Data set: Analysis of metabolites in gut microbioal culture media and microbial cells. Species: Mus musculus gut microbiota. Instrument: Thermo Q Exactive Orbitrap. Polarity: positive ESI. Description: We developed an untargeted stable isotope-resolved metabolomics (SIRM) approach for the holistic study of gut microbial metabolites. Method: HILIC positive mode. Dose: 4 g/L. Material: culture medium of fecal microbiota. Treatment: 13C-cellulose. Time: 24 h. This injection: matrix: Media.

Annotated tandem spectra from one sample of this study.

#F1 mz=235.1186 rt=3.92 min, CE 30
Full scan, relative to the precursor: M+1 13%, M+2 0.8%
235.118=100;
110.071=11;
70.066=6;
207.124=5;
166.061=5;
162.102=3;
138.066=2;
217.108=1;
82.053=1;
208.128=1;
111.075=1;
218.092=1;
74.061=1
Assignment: Cyclo(his-pro), C11H14N4O2, [M+H]+, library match (level 2). SMILES O=C1NC(Cc2cnc[nH]2)C(=O)N2CCCC12.
Fragment ions: 70.066 C4H8N+ pyrrolinium (proline/pyrrolidine immonium) | 110.071 C5H8N3+ histidine immonium | 138.066 C6H8N3O+ loss of C5H7NO | 162.102 C9H12N3+ loss of C2H3NO2 | 166.061 C7H8N3O2+ loss of C4H7N | 207.124 C10H15N4O+ loss of CO | 217.108 C11H13N4O+ loss of H2O | 235.118 C11H15N4O2+ (precursor)

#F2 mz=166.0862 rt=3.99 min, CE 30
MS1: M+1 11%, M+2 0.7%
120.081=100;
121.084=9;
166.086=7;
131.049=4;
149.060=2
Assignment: [M+H]+ of Phenylalanine (C9H11NO2); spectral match. NC(Cc1ccccc1)C(=O)O.
Fragment ions: 120.081 C8H10N+ loss of CH2O2 | 131.049 C9H7O+ loss of H2O + NH3 | 149.060 C9H9O2+ loss of NH3 | 166.086 C9H12NO2+ (precursor)

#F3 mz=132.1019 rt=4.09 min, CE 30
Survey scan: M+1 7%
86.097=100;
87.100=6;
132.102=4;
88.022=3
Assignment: Ion C6H14NO2+, likely [M+H]+ of C6H13NO2; structure open. Class: Carboxylic acids and derivatives.
Fragment ions: 86.097 C5H12N+ loss of CH2O2 | 132.102 C6H14NO2+ (precursor)
Ranked candidates for C6H13NO2 [M+H]+: 2-(propylamino)propanoic acid, CCCNC(C)C(=O)O (10%) | Leucine, CC(C)CC(N)C(=O)O (9%) | other (81%)

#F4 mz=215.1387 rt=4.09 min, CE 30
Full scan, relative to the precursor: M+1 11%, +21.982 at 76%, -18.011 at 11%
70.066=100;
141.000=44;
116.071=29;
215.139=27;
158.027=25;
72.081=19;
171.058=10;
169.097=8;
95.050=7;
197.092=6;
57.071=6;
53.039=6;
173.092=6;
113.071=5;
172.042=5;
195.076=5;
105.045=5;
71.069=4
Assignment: Ion C10H19N2O3+, likely [M+H]+ of C10H18N2O3; structure open. Class: Carboxylic acids and derivatives.
Fragment ions: 53.039 C4H5+ loss of C6H14N2O3 | 57.071 C4H9+ loss of C6H10N2O3 | 70.066 C4H8N+ loss of C6H11NO3 | 72.081 C4H10N+ loss of C6H9NO3 | 95.050 C6H7O+ loss of C4H12N2O2 | 105.045 C6H5N2+ loss of C4H14O3 | 113.071 C5H9N2O+ loss of C5H10O2 | 116.071 C5H10NO2+ loss of C5H9NO | 169.097 C8H13N2O2+ loss of C2H6O | 173.092 C7H13N2O3+ loss of C3H6 | 215.139 C10H19N2O3+ (precursor)

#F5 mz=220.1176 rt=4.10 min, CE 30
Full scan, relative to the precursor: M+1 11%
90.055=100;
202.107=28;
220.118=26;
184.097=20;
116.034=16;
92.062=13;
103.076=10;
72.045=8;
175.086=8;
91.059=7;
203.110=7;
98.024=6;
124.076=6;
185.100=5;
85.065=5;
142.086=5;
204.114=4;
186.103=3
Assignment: [M+H]+ of pantothenic acid (C9H17NO5); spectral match. CC(C)(CO)C(O)C(=O)NCCC(=O)O. Class: Organooxygen compounds.
Fragment ions: 72.045 C3H6NO+ loss of C6H12O4 | 85.065 C5H9O+ loss of C4H9NO4 | 90.055 C3H8NO2+ loss of C6H10O3 | 98.024 C4H4NO2+ loss of C5H14O3 | 103.076 C5H11O2+ (*C(O)C(C)(C)CO) | 116.034 C4H6NO3+ (*C(=O)NCCC(=O)O) | 124.076 C7H10NO+ loss of C2H8O4 | 142.086 C7H12NO2+ loss of C2H6O3 | 184.097 C9H14NO3+ loss of 2 H2O | 202.107 C9H16NO4+ loss of H2O | 220.118 C9H18NO5+ (precursor)

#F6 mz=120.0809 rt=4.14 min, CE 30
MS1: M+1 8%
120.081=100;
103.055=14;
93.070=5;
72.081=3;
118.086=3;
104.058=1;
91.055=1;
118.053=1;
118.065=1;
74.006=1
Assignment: Ion formula C8H10N+; adduct and structure open. May be an in-source fragment.
Fragment ions: 91.055 C7H7+ loss of CH3N | 93.070 C7H9+ loss of HCN | 103.055 C8H7+ loss of NH3 | 120.081 C8H10N+ (precursor)

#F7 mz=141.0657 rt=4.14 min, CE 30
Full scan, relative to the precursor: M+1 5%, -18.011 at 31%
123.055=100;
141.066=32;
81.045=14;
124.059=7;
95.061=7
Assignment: Ion formula C6H9N2O2+; adduct and structure open. Class: Azoles.
Fragment ions: 81.045 C4H5N2+ loss of C2H4O2 | 95.061 C5H7N2+ loss of CH2O2 | 123.055 C6H7N2O+ loss of H2O | 141.066 C6H9N2O2+ (precursor)

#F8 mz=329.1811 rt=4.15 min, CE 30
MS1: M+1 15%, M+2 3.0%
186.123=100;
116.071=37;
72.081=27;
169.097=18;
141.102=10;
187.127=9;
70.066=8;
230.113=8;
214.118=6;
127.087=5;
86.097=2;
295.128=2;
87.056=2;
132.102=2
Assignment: Ion C14H25N4O5+, likely [M+H]+ of C14H24N4O5; structure open. Class: Carboxylic acids and derivatives.
Fragment ions: 70.066 C4H8N+ | 72.081 C4H10N+ | 116.071 C5H10NO2+ | 127.087 C6H11N2O+ | 141.102 C7H13N2O+ loss of C7H12N2O4 | 169.097 C8H13N2O2+ loss of C6H12N2O3 | 186.123 C8H16N3O2+ loss of C6H9NO3 | 214.118 C9H16N3O3+ loss of C5H9NO2 | 230.113 C9H16N3O4+ loss of C5H9NO
Ranked candidates for C14H24N4O5 [M+H]+: Asn-Val-Pro, CC(C)C(NC(=O)C(N)CC(N)=O)C(=O)N1CCCC1C(=O)O (56%) | other (44%)

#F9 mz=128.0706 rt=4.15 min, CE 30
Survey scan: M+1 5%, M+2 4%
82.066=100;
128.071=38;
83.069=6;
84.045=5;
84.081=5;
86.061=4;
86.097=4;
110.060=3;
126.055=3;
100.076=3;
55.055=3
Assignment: Ion formula C6H10NO2+; adduct and structure open.
Fragment ions: 82.066 C5H8N+ loss of CH2O2 | 84.045 C4H6NO+ loss of C2H4O | 84.081 C5H10N+ loss of CO2 | 86.061 C4H8NO+ loss of C2H2O | 128.071 C6H10NO2+ (precursor)

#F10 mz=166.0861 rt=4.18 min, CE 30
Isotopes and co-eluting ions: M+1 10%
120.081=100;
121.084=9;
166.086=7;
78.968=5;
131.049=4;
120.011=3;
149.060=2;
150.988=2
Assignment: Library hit: Phenylalanine; C9H11NO2; [M+H]+; c1(CC(N)C(=O)O)ccccc1.
Fragment ions: 120.081 C8H10N+ loss of CH2O2 | 131.049 C9H7O+ loss of H2O + NH3 | 149.060 C9H9O2+ loss of NH3 | 166.086 C9H12NO2+ (precursor)

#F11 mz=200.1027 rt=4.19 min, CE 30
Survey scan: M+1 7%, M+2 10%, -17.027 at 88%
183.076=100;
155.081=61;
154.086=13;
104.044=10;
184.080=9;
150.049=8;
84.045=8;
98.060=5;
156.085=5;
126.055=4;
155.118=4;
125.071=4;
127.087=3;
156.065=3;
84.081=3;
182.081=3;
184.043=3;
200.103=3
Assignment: Ion formula C8H14N3O3+; adduct and structure open.
Fragment ions: 84.045 C4H6NO+ loss of C4H8N2O2 | 98.060 C5H8NO+ loss of C3H6N2O2 | 126.055 C6H8NO2+ loss of C2H6N2O | 155.081 C7H11N2O2+ loss of CH3NO | 183.076 C8H11N2O3+ loss of NH3 | 200.103 C8H14N3O3+ (precursor)

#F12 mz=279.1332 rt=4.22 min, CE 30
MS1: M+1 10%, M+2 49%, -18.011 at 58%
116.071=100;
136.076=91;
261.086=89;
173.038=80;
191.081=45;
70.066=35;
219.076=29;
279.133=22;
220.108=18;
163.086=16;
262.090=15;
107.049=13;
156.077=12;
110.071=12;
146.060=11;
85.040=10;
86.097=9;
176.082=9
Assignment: Ion C14H19N2O4+, likely [M+H]+ of C14H18N2O4; structure open. Class: Carboxylic acids and derivatives.
Fragment ions: 70.066 C4H8N+ | 85.040 C3H5N2O+ loss of C11H14O3 | 86.097 C5H12N+ loss of C9H7NO4 | 107.049 C7H7O+ loss of C7H12N2O3 | 116.071 C5H10NO2+ loss of C9H9NO2 | 136.076 C8H10NO+ loss of C6H9NO3 | 146.060 C9H8NO+ loss of C5H11NO3 | 163.086 C9H11N2O+ loss of C5H8O3 | 191.081 C10H11N2O2+ loss of C4H8O2 | 219.076 C11H11N2O3+ loss of C3H8O | 279.133 C14H19N2O4+ (precursor)
Ranked candidates for C14H18N2O4 [M+H]+: tyrosyl-proline, NC(Cc1ccc(O)cc1)C(=O)N1CCCC1C(=O)O (12%) | other (88%)

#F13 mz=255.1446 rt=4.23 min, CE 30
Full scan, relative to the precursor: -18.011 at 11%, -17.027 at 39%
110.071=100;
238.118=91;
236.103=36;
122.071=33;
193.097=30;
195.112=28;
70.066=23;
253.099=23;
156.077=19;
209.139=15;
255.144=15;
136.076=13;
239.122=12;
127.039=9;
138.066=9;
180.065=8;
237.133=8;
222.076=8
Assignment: Ion C11H19N4O3+, likely [M+H]+ of C11H18N4O3; structure open.
Fragment ions: 70.066 C4H8N+ loss of C7H11N3O3 | 110.071 C5H8N3+ loss of C6H11NO3 | 122.071 C6H8N3+ loss of C5H11NO3 | 127.039 C6H7O3+ loss of C5H12N4 | 136.076 C8H10NO+ loss of C3H9N3O2 | 138.066 C6H8N3O+ loss of C5H11NO2 | 156.077 C6H10N3O2+ loss of C5H9NO | 180.065 C9H10NO3+ loss of C2H9N3 | 193.097 C10H13N2O2+ loss of CH6N2O | 195.112 C10H15N2O2+ loss of CH4N2O | 238.118 C11H16N3O3+ loss of NH3 | 255.144 C11H19N4O3+ (precursor)

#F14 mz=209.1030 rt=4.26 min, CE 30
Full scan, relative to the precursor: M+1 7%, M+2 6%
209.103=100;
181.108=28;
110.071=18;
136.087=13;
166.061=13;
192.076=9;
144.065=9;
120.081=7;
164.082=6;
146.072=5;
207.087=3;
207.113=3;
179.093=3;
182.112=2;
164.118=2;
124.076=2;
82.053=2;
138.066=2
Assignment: Ion formula C9H13N4O2+; adduct and structure open.
Fragment ions: 110.071 C5H8N3+ loss of C4H5NO2 | 120.081 C8H10N+ loss of CH3N3O2 | 124.076 C7H10NO+ loss of C2H3N3O | 136.087 C7H10N3+ loss of C2H3NO2 | 138.066 C6H8N3O+ loss of C3H5NO | 146.072 C8H8N3+ loss of CH5NO2 | 164.082 C8H10N3O+ loss of CH3NO | 166.061 C7H8N3O2+ loss of C2H5N | 179.093 C8H11N4O+ loss of CH2O | 181.108 C8H13N4O+ loss of CO | 192.076 C9H10N3O2+ loss of NH3 | 209.103 C9H13N4O2+ (precursor)

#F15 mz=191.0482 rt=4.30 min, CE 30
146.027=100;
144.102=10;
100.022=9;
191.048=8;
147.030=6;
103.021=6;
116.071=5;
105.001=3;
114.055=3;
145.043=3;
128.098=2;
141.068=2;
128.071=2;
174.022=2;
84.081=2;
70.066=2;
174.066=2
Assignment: Ion C6H11N2O3S+, likely [M+H]+ of C6H10N2O3S; structure open. Class: Carboxylic acids and derivatives.
Fragment ions: 100.022 C4H6NS+ loss of C2H5NO3 | 103.021 C4H7OS+ loss of C2H4N2O2 | 116.071 C5H10NO2+ loss of CHNOS | 146.027 C5H8NO2S+ loss of CH3NO | 191.048 C6H11N2O3S+ (precursor)

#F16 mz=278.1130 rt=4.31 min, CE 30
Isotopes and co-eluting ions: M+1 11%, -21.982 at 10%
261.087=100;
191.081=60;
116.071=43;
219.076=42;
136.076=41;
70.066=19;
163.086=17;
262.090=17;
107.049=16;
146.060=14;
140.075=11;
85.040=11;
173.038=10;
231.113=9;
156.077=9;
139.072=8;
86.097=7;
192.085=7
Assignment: Ion C13H16N3O4+, likely [M+H]+ of C13H15N3O4; structure open. Class: Carboxylic acids and derivatives.
Fragment ions: 70.066 C4H8N+ | 85.040 C3H5N2O+ loss of C10H11NO3 | 86.097 C5H12N+ loss of C8H4N2O4 | 107.049 C7H7O+ loss of C6H9N3O3 | 116.071 C5H10NO2+ loss of C8H6N2O2 | 136.076 C8H10NO+ loss of C5H6N2O3 | 139.072 C3H11N2O4+ loss of C10H5N | 146.060 C9H8NO+ loss of C4H8N2O3 | 156.077 C6H10N3O2+ loss of C7H6O2 | 163.086 C9H11N2O+ loss of C4H5NO3 | 191.081 C10H11N2O2+ loss of C3H5NO2 | 219.076 C11H11N2O3+ loss of C2H5NO | 261.087 C13H13N2O4+ loss of NH3
Ranked candidates for C13H15N3O4 [M+H]+: NC(=O)CC1NC(=O)C(Cc2ccc(O)cc2)NC1=O (in silico) (16%) | other (84%)

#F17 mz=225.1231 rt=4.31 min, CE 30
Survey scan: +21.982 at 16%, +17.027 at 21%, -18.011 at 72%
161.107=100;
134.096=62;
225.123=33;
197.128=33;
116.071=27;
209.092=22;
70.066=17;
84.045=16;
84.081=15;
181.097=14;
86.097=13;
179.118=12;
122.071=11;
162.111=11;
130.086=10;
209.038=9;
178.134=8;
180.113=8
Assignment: Ion formula C11H17N2O3+; adduct and structure open.
Fragment ions: 70.066 C4H8N+ loss of C7H9NO3 | 84.045 C4H6NO+ loss of C7H11NO2 | 84.081 C5H10N+ loss of C6H7NO3 | 86.097 C5H12N+ loss of C6H5NO3 | 116.071 C5H10NO2+ loss of C6H7NO | 130.086 C6H12NO2+ loss of C5H5NO | 134.096 C9H12N+ loss of C2H5NO3 | 161.107 C10H13N2+ loss of CH2O2 + H2O | 179.118 C10H15N2O+ loss of CH2O2 | 181.097 C9H13N2O2+ loss of C2H4O | 197.128 C10H17N2O2+ loss of CO | 209.092 C10H13N2O3+ loss of CH4 | 225.123 C11H17N2O3+ (precursor)

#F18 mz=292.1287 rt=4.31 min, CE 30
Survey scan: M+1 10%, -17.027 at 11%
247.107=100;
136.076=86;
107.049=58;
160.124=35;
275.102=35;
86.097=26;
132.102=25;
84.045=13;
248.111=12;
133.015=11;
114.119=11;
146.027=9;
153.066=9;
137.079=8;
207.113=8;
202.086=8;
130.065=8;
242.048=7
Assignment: Ion C14H18N3O4+, likely [M+H]+ of C14H17N3O4; structure open. Class: Carboxylic acids and derivatives.
Fragment ions: 84.045 C4H6NO+ | 86.097 C5H12N+ | 107.049 C7H7O+ loss of C7H11N3O3 | 130.065 C9H8N+ loss of C5H10N2O4 | 132.102 C6H14NO2+ loss of C8H4N2O2 | 136.076 C8H10NO+ loss of C6H8N2O3 | 153.066 C7H9N2O2+ loss of C7H9NO2 | 160.124 C12H16+• | 202.086 C12H12NO2+ loss of C2H6N2O2 | 207.113 C11H15N2O2+ loss of C3H3NO2 | 247.107 C13H15N2O3+ loss of CH3NO | 275.102 C14H15N2O4+ loss of NH3

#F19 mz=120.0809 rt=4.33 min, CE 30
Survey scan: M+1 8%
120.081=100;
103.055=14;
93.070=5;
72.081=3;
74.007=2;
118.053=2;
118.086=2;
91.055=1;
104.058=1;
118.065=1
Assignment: Ion formula C8H10N+; adduct and structure open. May be an in-source fragment.
Fragment ions: 91.055 C7H7+ loss of CH3N | 93.070 C7H9+ loss of HCN | 103.055 C8H7+ loss of NH3 | 120.081 C8H10N+ (precursor)

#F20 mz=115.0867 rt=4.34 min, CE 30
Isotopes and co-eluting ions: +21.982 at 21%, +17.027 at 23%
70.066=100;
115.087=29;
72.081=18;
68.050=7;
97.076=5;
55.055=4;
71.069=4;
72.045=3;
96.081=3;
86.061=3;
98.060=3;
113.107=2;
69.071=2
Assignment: Ion formula C5H11N2O+; adduct and structure open.
Fragment ions: 68.050 C4H6N+ loss of CH5NO | 70.066 C4H8N+ loss of CH3NO | 72.081 C4H10N+ loss of HNCO | 97.076 C5H9N2+ loss of H2O | 115.087 C5H11N2O+ (precursor)

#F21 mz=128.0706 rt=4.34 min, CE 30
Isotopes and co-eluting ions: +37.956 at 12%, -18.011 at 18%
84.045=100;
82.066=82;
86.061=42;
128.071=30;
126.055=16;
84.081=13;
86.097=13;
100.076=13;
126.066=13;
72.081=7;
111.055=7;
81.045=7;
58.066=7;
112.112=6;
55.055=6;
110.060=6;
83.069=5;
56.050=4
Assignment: Ion formula C6H10NO2+; adduct and structure open.
Fragment ions: 55.055 C4H7+ loss of C2H3NO2 | 56.050 C3H6N+ loss of C3H4O2 | 58.066 C3H8N+ loss of C3H2O2 | 72.081 C4H10N+ loss of C2O2 | 82.066 C5H8N+ loss of CH2O2 | 84.045 C4H6NO+ loss of C2H4O | 84.081 C5H10N+ loss of CO2 | 86.061 C4H8NO+ loss of C2H2O | 100.076 C5H10NO+ loss of CO | 110.060 C6H8NO+ loss of H2O | 128.071 C6H10NO2+ (precursor)

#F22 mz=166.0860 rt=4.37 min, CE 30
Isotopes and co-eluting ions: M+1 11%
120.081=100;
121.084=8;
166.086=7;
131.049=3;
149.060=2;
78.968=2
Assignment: C9H11NO2, seen as [M+H]+. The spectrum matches Phenylalanine, NC(Cc1ccccc1)C(=O)O (MSI level 2).
Fragment ions: 120.081 C8H10N+ loss of CH2O2 | 131.049 C9H7O+ loss of H2O + NH3 | 149.060 C9H9O2+ loss of NH3 | 166.086 C9H12NO2+ (precursor)

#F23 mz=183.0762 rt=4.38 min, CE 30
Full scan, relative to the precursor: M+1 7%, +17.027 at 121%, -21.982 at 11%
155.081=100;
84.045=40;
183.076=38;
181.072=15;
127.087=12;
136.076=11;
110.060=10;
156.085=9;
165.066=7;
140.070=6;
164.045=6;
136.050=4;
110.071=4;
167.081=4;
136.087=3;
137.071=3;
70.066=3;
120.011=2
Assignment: Ion formula C8H11N2O3+; adduct and structure open.
Fragment ions: 84.045 C4H6NO+ loss of C4H5NO2 | 110.060 C6H8NO+ loss of C2H3NO2 | 127.087 C6H11N2O+ loss of C2O2 | 140.070 C7H10NO2+ loss of HNCO | 155.081 C7H11N2O2+ loss of CO | 165.066 C8H9N2O2+ loss of H2O | 183.076 C8H11N2O3+ (precursor)

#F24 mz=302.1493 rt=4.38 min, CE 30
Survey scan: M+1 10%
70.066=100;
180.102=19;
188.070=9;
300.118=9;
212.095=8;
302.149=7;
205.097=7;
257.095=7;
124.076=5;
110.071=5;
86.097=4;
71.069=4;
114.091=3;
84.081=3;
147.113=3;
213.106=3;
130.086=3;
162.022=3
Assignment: Ion C16H20N3O3+, likely [M+H]+ of C16H19N3O3; structure open. Class: Carboxylic acids and derivatives.
Fragment ions: 70.066 C4H8N+ | 86.097 C5H12N+ | 110.071 C5H8N3+ loss of C11H12O3 | 124.076 C7H10NO+ loss of C9H10N2O2 | 180.102 C10H14NO2+ loss of C6H6N2O | 188.070 C11H10NO2+ loss of C5H10N2O | 205.097 C11H13N2O2+ loss of C5H7NO | 302.149 C16H20N3O3+ (precursor)
Ranked candidates for C16H19N3O3 [M+H]+: prolyltryptophan, O=C(O)C(Cc1c[nH]c2ccccc12)NC(=O)C1CCCN1 (50%) | other (50%)

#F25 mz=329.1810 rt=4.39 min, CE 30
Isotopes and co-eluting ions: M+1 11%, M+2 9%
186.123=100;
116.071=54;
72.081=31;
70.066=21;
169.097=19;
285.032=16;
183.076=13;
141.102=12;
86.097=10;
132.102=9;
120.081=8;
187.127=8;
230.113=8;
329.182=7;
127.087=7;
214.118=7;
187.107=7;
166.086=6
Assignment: Ion C14H25N4O5+, likely [M+H]+ of C14H24N4O5; structure open. Class: Carboxylic acids and derivatives.
Fragment ions: 70.066 C4H8N+ | 72.081 C4H10N+ | 86.097 C5H12N+ | 116.071 C5H10NO2+ | 120.081 C8H10N+ | 127.087 C6H11N2O+ | 132.102 C6H14NO2+ loss of C8H11N3O3 | 141.102 C7H13N2O+ loss of C7H12N2O4 | 166.086 C9H12NO2+ loss of C5H13N3O3 | 169.097 C8H13N2O2+ loss of C6H12N2O3 | 183.076 C8H11N2O3+ loss of C6H14N2O2 | 186.123 C8H16N3O2+ loss of C6H9NO3 | 187.107 C8H15N2O3+ loss of C6H10N2O2 | 214.118 C9H16N3O3+ loss of C5H9NO2 | 230.113 C9H16N3O4+ loss of C5H9NO | 329.182 C14H25N4O5+ (precursor)
Ranked candidates for C14H24N4O5 [M+H]+: Asn-Val-Pro, CC(C)C(NC(=O)C(N)CC(N)=O)C(=O)N1CCCC1C(=O)O (54%) | other (46%)

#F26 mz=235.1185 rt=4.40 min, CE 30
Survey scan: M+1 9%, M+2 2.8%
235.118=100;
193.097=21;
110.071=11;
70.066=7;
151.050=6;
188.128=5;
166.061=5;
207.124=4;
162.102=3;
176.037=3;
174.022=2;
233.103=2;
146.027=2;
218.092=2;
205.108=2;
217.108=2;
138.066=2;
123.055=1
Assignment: Ion formula C11H15N4O2+; adduct and structure open. Class: Carboxylic acids and derivatives.
Fragment ions: 70.066 C4H8N+ loss of C7H7N3O2 | 110.071 C5H8N3+ loss of C6H7NO2 | 123.055 C6H7N2O+ loss of C5H8N2O | 138.066 C6H8N3O+ loss of C5H7NO | 151.050 C7H7N2O2+ loss of C4H8N2 | 162.102 C9H12N3+ loss of C2H3NO2 | 166.061 C7H8N3O2+ loss of C4H7N | 193.097 C10H13N2O2+ loss of CH2N2 | 205.108 C10H13N4O+ loss of CH2O | 207.124 C10H15N4O+ loss of CO | 217.108 C11H13N4O+ loss of H2O | 218.092 C11H12N3O2+ loss of NH3 | 235.118 C11H15N4O2+ (precursor)

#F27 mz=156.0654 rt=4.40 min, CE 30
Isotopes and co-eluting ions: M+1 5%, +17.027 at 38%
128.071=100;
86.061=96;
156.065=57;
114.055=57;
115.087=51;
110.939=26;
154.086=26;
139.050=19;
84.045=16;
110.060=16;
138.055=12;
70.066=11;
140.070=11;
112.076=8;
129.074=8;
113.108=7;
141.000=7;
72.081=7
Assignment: Ion formula C7H10NO3+; adduct and structure open.
Fragment ions: 70.066 C4H8N+ loss of C3H2O3 | 72.081 C4H10N+ loss of C3O3 | 84.045 C4H6NO+ loss of C3H4O2 | 86.061 C4H8NO+ loss of C3H2O2 | 110.060 C6H8NO+ loss of CH2O2 | 112.076 C6H10NO+ loss of CO2 | 114.055 C5H8NO2+ loss of C2H2O | 128.071 C6H10NO2+ loss of CO | 138.055 C7H8NO2+ loss of H2O | 156.065 C7H10NO3+ (precursor)

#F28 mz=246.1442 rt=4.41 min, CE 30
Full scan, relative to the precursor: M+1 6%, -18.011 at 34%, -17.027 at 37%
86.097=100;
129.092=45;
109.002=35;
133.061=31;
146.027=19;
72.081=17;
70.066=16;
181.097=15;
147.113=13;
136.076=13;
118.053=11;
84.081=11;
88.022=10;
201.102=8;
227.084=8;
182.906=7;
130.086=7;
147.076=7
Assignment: Ion C10H20N3O4+, likely [M+H]+ of C10H19N3O4; structure open. Class: Carboxylic acids and derivatives.
Fragment ions: 70.066 C4H8N+ loss of C6H12N2O4 | 72.081 C4H10N+ loss of C6H10N2O4 | 84.081 C5H10N+ loss of C5H10N2O4 | 86.097 C5H12N+ loss of C5H8N2O4 | 118.053 C7H6N2+• | 129.092 C7H13O2+ loss of C3H7N3O2 | 130.086 C6H12NO2+ loss of C4H8N2O2 | 133.061 C4H9N2O3+ loss of C6H11NO | 136.076 C8H10NO+ loss of C2H10N2O3 | 147.076 C5H11N2O3+ loss of C5H9NO | 147.113 C6H15N2O2+ loss of C4H5NO2 | 181.097 C9H13N2O2+ loss of CH7NO2

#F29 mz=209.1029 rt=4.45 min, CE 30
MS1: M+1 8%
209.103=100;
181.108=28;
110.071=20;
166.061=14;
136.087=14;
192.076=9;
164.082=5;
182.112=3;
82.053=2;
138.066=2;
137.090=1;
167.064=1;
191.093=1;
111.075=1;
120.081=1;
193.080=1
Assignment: Ion formula C9H13N4O2+; adduct and structure open. Class: Carboxylic acids and derivatives.
Fragment ions: 110.071 C5H8N3+ loss of C4H5NO2 | 136.087 C7H10N3+ loss of C2H3NO2 | 138.066 C6H8N3O+ loss of C3H5NO | 164.082 C8H10N3O+ loss of CH3NO | 166.061 C7H8N3O2+ loss of C2H5N | 181.108 C8H13N4O+ loss of CO | 192.076 C9H10N3O2+ loss of NH3 | 209.103 C9H13N4O2+ (precursor)
